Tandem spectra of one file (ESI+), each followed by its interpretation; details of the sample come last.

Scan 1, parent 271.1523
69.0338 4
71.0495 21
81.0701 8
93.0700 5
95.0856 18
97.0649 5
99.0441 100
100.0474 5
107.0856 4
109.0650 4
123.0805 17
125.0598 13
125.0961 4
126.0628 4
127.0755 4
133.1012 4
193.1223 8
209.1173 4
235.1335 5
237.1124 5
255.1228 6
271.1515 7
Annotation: The ion is C14H23O5+. Another ion of the same compound would help confirm this. (p = 0.92). RT = 145 s.
Peak assignments: 69.0338 C4H5O+ | 71.0495 C4H7O+ | 81.0701 C6H9+ | 93.0700 C7H9+ | 95.0856 C7H11+ | 97.0649 C6H9O+ | 99.0441 C5H7O2+ | 107.0856 C8H11+ | 123.0805 C8H11O+ | 125.0598 C7H9O2+ | 133.1012 C10H13+ | 193.1223 C12H17O2+ (loss of C2H6O3) | 235.1335 C14H19O3+ (loss of 2 H2O) | 237.1124 C13H17O4+ (loss of CH6O) | 255.1228 C13H19O5+ (loss of CH4) | 271.1515 precursor

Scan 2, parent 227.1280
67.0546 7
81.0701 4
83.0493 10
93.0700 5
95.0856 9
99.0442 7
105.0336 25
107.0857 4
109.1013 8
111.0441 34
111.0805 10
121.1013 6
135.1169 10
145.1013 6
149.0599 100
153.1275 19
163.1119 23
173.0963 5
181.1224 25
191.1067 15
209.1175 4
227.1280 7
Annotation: The ion is C12H19O4+. (p = 1.00). RT = 149 s.
Peak assignments: 67.0546 C5H7+ | 83.0493 C5H7O+ | 93.0700 C7H9+ | 95.0856 C7H11+ | 99.0442 C5H7O2+ | 105.0336 C7H5O+ | 107.0857 C8H11+ | 109.1013 C8H13+ | 111.0441 C6H7O2+ | 111.0805 C7H11O+ | 135.1169 C10H15+ (loss of C2H4O4) | 145.1013 C11H13+ (loss of CH6O4) | 149.0599 C9H9O2+ (loss of C3H10O2) | 153.1275 C10H17O+ (loss of C2H2O3) | 163.1119 C11H15O+ (loss of CH2O2 + H2O) | 173.0963 C12H13O+ (loss of 3 H2O) | 181.1224 C11H17O2+ (loss of CH2O2) | 191.1067 C12H15O2+ (loss of 2 H2O) | 209.1175 C12H17O3+ (loss of H2O) | 227.1280 precursor

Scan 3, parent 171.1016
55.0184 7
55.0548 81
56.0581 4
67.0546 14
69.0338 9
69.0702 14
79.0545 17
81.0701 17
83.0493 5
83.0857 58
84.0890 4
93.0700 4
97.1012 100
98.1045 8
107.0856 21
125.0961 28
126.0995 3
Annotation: The ion is C9H15O3+. (p = 1.00). RT = 139 s.
Peak assignments: 55.0184 C3H3O+ | 55.0548 C4H7+ | 67.0546 C5H7+ | 69.0338 C4H5O+ | 69.0702 C5H9+ | 79.0545 C6H7+ (loss of C3H8O3) | 81.0701 C6H9+ (loss of C3H6O3) | 83.0493 C5H7O+ (loss of C4H8O2) | 83.0857 C6H11+ (loss of C3H4O3) | 93.0700 C7H9+ (loss of C2H6O3) | 97.1012 C7H13+ (loss of C2H2O3) | 107.0856 C8H11+ (loss of CH2O2 + H2O) | 125.0961 C8H13O+ (loss of CH2O2)

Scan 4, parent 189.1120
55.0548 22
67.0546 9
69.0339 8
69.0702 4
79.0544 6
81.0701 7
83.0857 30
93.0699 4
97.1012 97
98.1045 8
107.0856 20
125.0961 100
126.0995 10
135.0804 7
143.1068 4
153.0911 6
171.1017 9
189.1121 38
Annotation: Azelaic acid, C9H16O4, [M+H]+, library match (level 2). SMILES O=C(O)CCCCCCCC(=O)O In shorthand, FA 9:1;O2. RT = 139 s.
Peak assignments: 55.0548 C4H7+ | 67.0546 C5H7+ | 69.0339 C4H5O+ | 69.0702 C5H9+ | 79.0544 C6H7+ | 81.0701 C6H9+ | 83.0857 C6H11+ | 93.0699 C7H9+ (loss of C2H8O4) | 97.1012 C7H13+ (loss of C2H4O4) | 107.0856 C8H11+ (loss of CH6O4) | 125.0961 C8H13O+ (loss of CH2O2 + H2O) | 135.0804 C9H11O+ (loss of 3 H2O) | 143.1068 C8H15O2+ (loss of CH2O2) | 153.0911 C9H13O2+ (loss of 2 H2O) | 171.1017 C9H15O3+ (loss of H2O) | 189.1121 precursor

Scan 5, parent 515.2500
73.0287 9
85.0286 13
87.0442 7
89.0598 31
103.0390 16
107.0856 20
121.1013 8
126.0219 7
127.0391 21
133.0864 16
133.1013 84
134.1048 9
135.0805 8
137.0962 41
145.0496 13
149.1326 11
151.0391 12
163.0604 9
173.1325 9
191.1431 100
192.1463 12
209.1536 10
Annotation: Level 3: related to the [M+H]+ ion of a known compound, CC1=C(C=CC(C)OC2OC(CO)C(O)C(O)C2OC2OCC(O)(CO)C2O)C(C)(C)CC(=O)C1, with +C (+12.0000 Da). Likely C25H38O11, observed as [M+H]+. Treat the relationship as a lead only. RT = 146 s.
Peak assignments: 85.0286 C4H5O2+ | 107.0856 C8H11+ | 133.1013 C10H13+ | 135.0805 C9H11O+ | 137.0962 C9H13O+ | 145.0496 C6H9O4+ | 149.1326 C11H17+ | 173.1325 C13H17+ | 191.1431 C13H19O+ | 209.1536 C13H21O2+

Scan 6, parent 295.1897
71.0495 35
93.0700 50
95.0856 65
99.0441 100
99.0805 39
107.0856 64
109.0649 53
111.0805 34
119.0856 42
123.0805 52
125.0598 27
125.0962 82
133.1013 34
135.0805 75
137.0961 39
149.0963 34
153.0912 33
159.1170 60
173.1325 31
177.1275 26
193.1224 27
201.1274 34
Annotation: Likely formula C17H26O4 ([M+H]+, ion C17H27O4+). (p = 0.82). RT = 141 s.
Peak assignments: 71.0495 C4H7O+ | 93.0700 C7H9+ | 95.0856 C7H11+ | 99.0441 C5H7O2+ | 99.0805 C6H11O+ | 107.0856 C8H11+ | 109.0649 C7H9O+ | 111.0805 C7H11O+ | 119.0856 C9H11+ | 123.0805 C8H11O+ | 125.0598 C7H9O2+ | 125.0962 C8H13O+ | 133.1013 C10H13+ | 135.0805 C9H11O+ | 137.0961 C9H13O+ | 149.0963 C10H13O+ | 153.0912 C9H13O2+ | 159.1170 C12H15+ | 173.1325 C13H17+ | 177.1275 C12H17O+ | 193.1224 C12H17O2+ | 201.1274 C14H17O+ (loss of C3H10O3)

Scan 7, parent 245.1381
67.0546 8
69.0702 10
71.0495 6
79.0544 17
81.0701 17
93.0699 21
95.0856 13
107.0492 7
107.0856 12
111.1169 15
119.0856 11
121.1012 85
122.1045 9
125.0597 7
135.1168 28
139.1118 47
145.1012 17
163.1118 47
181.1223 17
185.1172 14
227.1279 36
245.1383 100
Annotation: The ion is C12H21O5+. (p = 1.00). RT = 142 s.
Peak assignments: 67.0546 C5H7+ | 69.0702 C5H9+ | 71.0495 C4H7O+ | 79.0544 C6H7+ | 81.0701 C6H9+ | 93.0699 C7H9+ | 95.0856 C7H11+ | 107.0492 C7H7O+ | 107.0856 C8H11+ | 111.1169 C8H15+ | 119.0856 C9H11+ | 125.0597 C7H9O2+ | 135.1168 C10H15+ | 139.1118 C9H15O+ | 145.1012 C11H13+ | 163.1118 C11H15O+ (loss of CH6O4) | 181.1223 C11H17O2+ (loss of CH2O2 + H2O) | 185.1172 C10H17O3+ (loss of C2H4O2) | 227.1279 C12H19O4+ (loss of H2O) | 245.1383 precursor

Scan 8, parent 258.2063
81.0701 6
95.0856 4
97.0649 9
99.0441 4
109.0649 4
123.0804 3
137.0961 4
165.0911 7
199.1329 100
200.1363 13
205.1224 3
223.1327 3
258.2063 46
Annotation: The ion is C14H28NO3+. (p = 0.95). RT = 140 s.
Peak assignments: 81.0701 C6H9+ | 97.0649 C6H9O+ | 99.0441 C5H7O2+ | 199.1329 C11H19O3+ (loss of C3H9N) | 258.2063 precursor
Ranked candidates for C14H28NO3 [M]+: CC(=O)CCCCCCC(=O)OCC[N+](C)(C)C (in silico), p=0.12 | C[N+](C)(C)CCOC(=O)CCCCCCCC=O (in silico), p=0.05 | not listed, p=0.83

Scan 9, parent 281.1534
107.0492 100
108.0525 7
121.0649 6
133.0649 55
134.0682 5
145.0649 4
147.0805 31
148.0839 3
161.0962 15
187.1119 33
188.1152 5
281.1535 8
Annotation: The ion is C19H21O2+. (p = 0.98). RT = 139 s.
Peak assignments: 107.0492 C7H7O+ | 121.0649 C8H9O+ | 133.0649 C9H9O+ | 145.0649 C10H9O+ | 147.0805 C10H11O+ | 161.0962 C11H13O+ | 187.1119 C13H15O+ (loss of C6H6O) | 281.1535 precursor

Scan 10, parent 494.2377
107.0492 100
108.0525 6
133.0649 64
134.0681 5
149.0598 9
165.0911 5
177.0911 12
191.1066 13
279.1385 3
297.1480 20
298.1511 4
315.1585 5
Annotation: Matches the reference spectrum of 1,7-bis(4-hydroxyphenyl)-5-[(2R,3R,4S,5S,6R)-3,4,5-trihydroxy-6-(hydroxymethyl)oxan-2-yl]oxyheptan-3-one. Formula C25H32O9, ion [M+NH4]+, structure O=C(CCc1ccc(O)cc1)CC(CCc1ccc(O)cc1)OC1OC(CO)C(O)C(O)C1O. Regioisomers cannot be ruled out by MS2. RT = 142 s.
Peak assignments: 107.0492 C7H7O+ | 133.0649 C9H9O+ | 149.0598 C9H9O2+ | 165.0911 C10H13O2+ | 177.0911 C11H13O2+ | 191.1066 C12H15O2+ | 297.1480 C19H21O3+ | 315.1585 C19H23O4+

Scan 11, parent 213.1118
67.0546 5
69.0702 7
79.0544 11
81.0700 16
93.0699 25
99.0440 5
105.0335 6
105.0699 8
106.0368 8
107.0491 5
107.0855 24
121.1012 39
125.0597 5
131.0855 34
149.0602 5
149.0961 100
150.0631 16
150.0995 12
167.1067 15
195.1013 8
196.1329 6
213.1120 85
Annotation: The ion is C11H17O4+. (p = 1.00). RT = 146 s.
Peak assignments: 67.0546 C5H7+ | 69.0702 C5H9+ | 79.0544 C6H7+ | 81.0700 C6H9+ | 93.0699 C7H9+ | 99.0440 C5H7O2+ | 105.0335 C7H5O+ | 105.0699 C8H9+ | 107.0491 C7H7O+ | 107.0855 C8H11+ | 125.0597 C7H9O2+ (loss of C4H8O2) | 131.0855 C10H11+ (loss of CH6O4) | 149.0602 C9H9O2+ (loss of C2H8O2) | 149.0961 C10H13O+ (loss of CH2O2 + H2O) | 167.1067 C10H15O2+ (loss of CH2O2) | 195.1013 C11H15O3+ (loss of H2O) | 213.1120 precursor

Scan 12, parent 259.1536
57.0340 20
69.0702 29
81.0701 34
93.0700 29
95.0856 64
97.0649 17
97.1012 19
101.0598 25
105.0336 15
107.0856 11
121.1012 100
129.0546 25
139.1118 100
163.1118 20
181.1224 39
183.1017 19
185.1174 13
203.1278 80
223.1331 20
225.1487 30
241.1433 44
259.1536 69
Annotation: Best ion formula, uncertain: C13H23O5+. (p = 0.81). RT = 148 s.
Peak assignments: 57.0340 C3H5O+ | 69.0702 C5H9+ | 81.0701 C6H9+ | 93.0700 C7H9+ | 95.0856 C7H11+ | 97.0649 C6H9O+ | 97.1012 C7H13+ | 101.0598 C5H9O2+ | 105.0336 C7H5O+ | 107.0856 C8H11+ | 129.0546 C6H9O3+ | 139.1118 C9H15O+ | 163.1118 C11H15O+ (loss of C2H8O4) | 181.1224 C11H17O2+ (loss of C2H6O3) | 183.1017 C10H15O3+ (loss of C3H8O2) | 185.1174 C10H17O3+ (loss of C3H6O2) | 203.1278 C10H19O4+ (loss of C3H4O) | 223.1331 C13H19O3+ (loss of 2 H2O) | 241.1433 C13H21O4+ (loss of H2O) | 259.1536 precursor

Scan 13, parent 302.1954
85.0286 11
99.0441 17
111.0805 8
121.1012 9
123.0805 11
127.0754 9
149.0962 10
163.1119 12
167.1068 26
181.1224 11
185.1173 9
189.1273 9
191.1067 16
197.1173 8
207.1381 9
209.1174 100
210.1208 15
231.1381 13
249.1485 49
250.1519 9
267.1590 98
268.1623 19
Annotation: Likely formula C15H24O5 ([M+NH4]+, ion C15H28NO5+). (p = 0.98). RT = 140 s.
Peak assignments: 85.0286 C4H5O2+ | 99.0441 C5H7O2+ | 111.0805 C7H11O+ | 123.0805 C8H11O+ | 127.0754 C7H11O2+ | 149.0962 C10H13O+ | 163.1119 C11H15O+ | 167.1068 C10H15O2+ | 181.1224 C11H17O2+ | 185.1173 C10H17O3+ | 189.1273 C13H17O+ | 191.1067 C12H15O2+ | 197.1173 C11H17O3+ | 207.1381 C13H19O2+ (loss of C2H9NO3) | 209.1174 C12H17O3+ (loss of C3H11NO2) | 231.1381 C15H19O2+ (loss of H9NO3) | 249.1485 C15H21O3+ (loss of 2 H2O + NH3) | 267.1590 C15H23O4+ (loss of H2O + NH3)

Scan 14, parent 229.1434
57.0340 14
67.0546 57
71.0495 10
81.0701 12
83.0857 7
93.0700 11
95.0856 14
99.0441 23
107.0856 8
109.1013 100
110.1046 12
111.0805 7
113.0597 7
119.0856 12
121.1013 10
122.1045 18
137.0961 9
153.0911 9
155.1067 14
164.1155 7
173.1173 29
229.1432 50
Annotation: Likely formula C12H20O4 ([M+H]+, ion C12H21O4+). (p = 0.93). RT = 143 s.
Peak assignments: 57.0340 C3H5O+ | 67.0546 C5H7+ | 71.0495 C4H7O+ | 81.0701 C6H9+ | 83.0857 C6H11+ | 93.0700 C7H9+ | 95.0856 C7H11+ | 99.0441 C5H7O2+ | 107.0856 C8H11+ | 109.1013 C8H13+ | 111.0805 C7H11O+ | 113.0597 C6H9O2+ | 119.0856 C9H11+ | 137.0961 C9H13O+ (loss of C3H8O3) | 153.0911 C9H13O2+ (loss of C3H8O2) | 155.1067 C9H15O2+ (loss of C3H6O2) | 173.1173 C9H17O3+ (loss of C3H4O) | 229.1432 precursor

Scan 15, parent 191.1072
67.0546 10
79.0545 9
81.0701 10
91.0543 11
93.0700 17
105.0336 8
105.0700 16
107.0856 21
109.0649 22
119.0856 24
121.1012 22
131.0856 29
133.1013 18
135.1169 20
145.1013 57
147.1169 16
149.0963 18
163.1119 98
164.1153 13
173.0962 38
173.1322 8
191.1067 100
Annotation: The ion is C12H15O2+. (p = 1.00). RT = 148 s.
Peak assignments: 67.0546 C5H7+ | 79.0545 C6H7+ | 81.0701 C6H9+ | 91.0543 C7H7+ | 93.0700 C7H9+ (loss of C5H6O2) | 105.0336 C7H5O+ (loss of C5H10O) | 105.0700 C8H9+ (loss of C4H6O2) | 107.0856 C8H11+ (loss of C4H4O2) | 109.0649 C7H9O+ (loss of C5H6O) | 119.0856 C9H11+ (loss of C3H4O2) | 131.0856 C10H11+ (loss of C2H4O2) | 133.1013 C10H13+ (loss of C2H2O2) | 135.1169 C10H15+ (loss of C2O2) | 145.1013 C11H13+ (loss of CH2O2) | 147.1169 C11H15+ (loss of CO2) | 149.0963 C10H13O+ (loss of C2H2O) | 163.1119 C11H15O+ (loss of CO) | 173.0962 C12H13O+ (loss of H2O) | 191.1067 precursor

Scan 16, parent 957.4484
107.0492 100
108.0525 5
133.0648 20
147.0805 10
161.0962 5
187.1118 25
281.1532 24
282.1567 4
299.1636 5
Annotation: The ion is C50H69O18+. (p = 0.93). RT = 140 s.
Peak assignments: 107.0492 C7H7O+ | 133.0648 C9H9O+ | 147.0805 C10H11O+ | 161.0962 C11H13O+ | 187.1118 C13H15O+ | 281.1532 C19H21O2+ | 299.1636 C19H23O3+
Ranked candidates for C25H34O9 [2M+H]+: OCC1OC(OC(CCc2ccc(O)cc2)CC(O)CCc2ccc(O)cc2)C(O)C(O)C1O, p=0.30 | not listed, p=0.70

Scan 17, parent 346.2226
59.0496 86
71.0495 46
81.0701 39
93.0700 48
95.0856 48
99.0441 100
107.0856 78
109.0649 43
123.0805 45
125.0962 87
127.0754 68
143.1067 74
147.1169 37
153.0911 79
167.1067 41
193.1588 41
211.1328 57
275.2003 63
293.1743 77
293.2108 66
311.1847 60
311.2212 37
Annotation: The ion is C17H32NO6+. (p = 0.98). RT = 148 s.
Peak assignments: 59.0496 C3H7O+ | 71.0495 C4H7O+ | 81.0701 C6H9+ | 93.0700 C7H9+ | 95.0856 C7H11+ | 99.0441 C5H7O2+ | 107.0856 C8H11+ | 109.0649 C7H9O+ | 123.0805 C8H11O+ | 125.0962 C8H13O+ | 127.0754 C7H11O2+ | 143.1067 C8H15O2+ | 147.1169 C11H15+ | 153.0911 C9H13O2+ | 167.1067 C10H15O2+ | 193.1588 C13H21O+ | 211.1328 C12H19O3+ | 293.1743 C17H25O4+ (loss of 2 H2O + NH3) | 311.1847 C17H27O5+ (loss of H2O + NH3)

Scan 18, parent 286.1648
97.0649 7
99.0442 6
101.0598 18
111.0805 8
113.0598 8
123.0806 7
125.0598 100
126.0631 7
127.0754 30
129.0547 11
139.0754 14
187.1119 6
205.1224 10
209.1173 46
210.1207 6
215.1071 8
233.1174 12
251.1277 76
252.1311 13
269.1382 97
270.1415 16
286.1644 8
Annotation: Likely formula C14H20O5 ([M+NH4]+, ion C14H24NO5+). (p = 0.99). RT = 140 s.
Peak assignments: 97.0649 C6H9O+ | 99.0442 C5H7O2+ | 101.0598 C5H9O2+ | 111.0805 C7H11O+ | 113.0598 C6H9O2+ | 123.0806 C8H11O+ | 125.0598 C7H9O2+ | 127.0754 C7H11O2+ | 129.0547 C6H9O3+ | 139.0754 C8H11O2+ | 187.1119 C13H15O+ (loss of CH9NO4) | 205.1224 C13H17O2+ (loss of CH7NO3) | 209.1173 C12H17O3+ (loss of C2H7NO2) | 215.1071 C14H15O2+ (loss of H9NO3) | 233.1174 C14H17O3+ (loss of 2 H2O + NH3) | 251.1277 C14H19O4+ (loss of H2O + NH3) | 269.1382 C14H21O5+ (loss of NH3) | 286.1644 precursor
Ranked candidates for C14H20O5 [M+NH4]+: CC1(C2CCC(C3(C)CCC(=O)O3)O2)CCC(=O)O1, p=0.47 | not listed, p=0.53

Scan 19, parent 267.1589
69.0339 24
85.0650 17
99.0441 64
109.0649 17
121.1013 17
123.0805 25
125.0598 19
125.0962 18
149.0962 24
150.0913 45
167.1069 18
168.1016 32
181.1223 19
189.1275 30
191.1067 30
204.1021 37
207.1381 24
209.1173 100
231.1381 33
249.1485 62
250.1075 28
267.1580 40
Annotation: The ion is C15H23O4+. (p = 1.00). RT = 143 s.
Peak assignments: 69.0339 C4H5O+ | 85.0650 C5H9O+ | 99.0441 C5H7O2+ | 109.0649 C7H9O+ | 123.0805 C8H11O+ | 125.0598 C7H9O2+ | 125.0962 C8H13O+ | 149.0962 C10H13O+ | 167.1069 C10H15O2+ | 181.1223 C11H17O2+ (loss of C4H6O2) | 189.1275 C13H17O+ (loss of C2H6O3) | 191.1067 C12H15O2+ (loss of C3H8O2) | 207.1381 C13H19O2+ (loss of C2H4O2) | 209.1173 C12H17O3+ (loss of C3H6O) | 231.1381 C15H19O2+ (loss of 2 H2O) | 249.1485 C15H21O3+ (loss of H2O) | 267.1580 precursor

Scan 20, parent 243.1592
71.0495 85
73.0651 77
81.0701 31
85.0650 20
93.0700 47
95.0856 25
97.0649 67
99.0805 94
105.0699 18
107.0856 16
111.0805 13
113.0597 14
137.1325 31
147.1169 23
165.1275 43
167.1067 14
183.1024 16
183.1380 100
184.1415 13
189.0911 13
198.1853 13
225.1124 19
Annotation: Likely formula C13H22O4 ([M+H]+, ion C13H23O4+). (p = 0.91). RT = 141 s.
Peak assignments: 71.0495 C4H7O+ | 73.0651 C4H9O+ | 81.0701 C6H9+ | 85.0650 C5H9O+ | 93.0700 C7H9+ | 95.0856 C7H11+ | 97.0649 C6H9O+ | 99.0805 C6H11O+ | 105.0699 C8H9+ | 107.0856 C8H11+ | 111.0805 C7H11O+ | 113.0597 C6H9O2+ | 137.1325 C10H17+ | 147.1169 C11H15+ (loss of C2H8O4) | 165.1275 C11H17O+ (loss of C2H6O3) | 167.1067 C10H15O2+ (loss of C3H8O2) | 183.1024 C10H15O3+ (loss of C3H8O) | 183.1380 C11H19O2+ (loss of C2H4O2)

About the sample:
Organism: Homo sapiens
MS platform: Q Exactive
Sample: extract: ethanol-water (9:1); time: day 1; method: C18 reverse phase, positive ESI, Q Exactive; material: feces
Keywords: SEED, untargeted metabolomics, fecal
MassIVE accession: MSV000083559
